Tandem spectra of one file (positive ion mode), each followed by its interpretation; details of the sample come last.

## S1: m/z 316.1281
298.1182  100 [C16H16N3O3+ (loss of H2O)] / 146.0598  47 [C9H8NO+] / 253.0969  45 [C15H13N2O2+ (loss of CH5NO2)] / 132.0442  34 [C8H6NO+] / 270.1232  22 [C15H16N3O2+ (loss of CH2O2)] / 252.1125  18 [C15H14N3O+ (loss of CH2O2 + H2O)] / 173.0706  17 [C10H9N2O+] / 145.0759  9 [C9H9N2+] / 125.0708  8 [C6H9N2O+] / 98.0599  7 [C5H8NO+] / 280.1078  7 [C16H14N3O2+ (loss of 2 H2O)] / 137.0707  7 [C7H9N2O+] / 224.1180  6 [C14H14N3+ (loss of C2H4O4)] / 184.0389  6 [C11H6NO2+] / 225.1012  3 / 158.0598  3 / 86.0963  3 / 242.1283  3.
Annotation?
Ion C16H18N3O4+, likely [M+H]+ of C16H17N3O4; structure open. tR 2.2 min.
Ranked candidates for C16H17N3O4 [M+H]+: 34% Asperochramide D, O=C1NC(CC2(O)C(=O)Nc3ccccc32)C(=O)N2CCCC12; 3% O=C1C2CC3(O)c4cccc(O)c4NC3N2C(=O)C2CCCN12 (in silico); 63% something else

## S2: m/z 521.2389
261.1230  100 [C14H17N2O3+] / 120.0806  37 [C8H10N+] / 86.0600  17 [C4H8NO+] / 215.1177  15 [C13H15N2O+] / 187.1227  8 [C12H15N2+] / 233.1282  7 [C13H17N2O2+] / 243.1125  3.
Annotation?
Composition C28H33N4O6+; not identified further. tR 2.2 min.

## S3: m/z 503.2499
102.0548  100 [C4H8NO2+] / 261.1230  52 [C14H17N2O3+] / 114.0912  29 [C6H12NO+] / 120.0806  20 [C8H10N+] / 243.1337  16 [C11H19N2O4+] / 159.0763  12 [C6H11N2O3+] / 86.0600  9 [C4H8NO+] / 84.0444  9 [C4H6NO+] / 215.1176  8 [C13H15N2O+] / 142.0861  8 [C7H12NO2+] / 142.0497  6 [C6H8NO3+] / 187.1226  5 [C12H15N2+] / 114.0549  5 [C5H8NO2+] / 233.1282  4 [C13H17N2O2+] / 86.0965  4 / 215.1389  4.
Annotation?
Composition C25H35N4O7+; not identified further. tR 2.2 min.

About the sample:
MS platform: Q Exactive
Run type: blank
Method: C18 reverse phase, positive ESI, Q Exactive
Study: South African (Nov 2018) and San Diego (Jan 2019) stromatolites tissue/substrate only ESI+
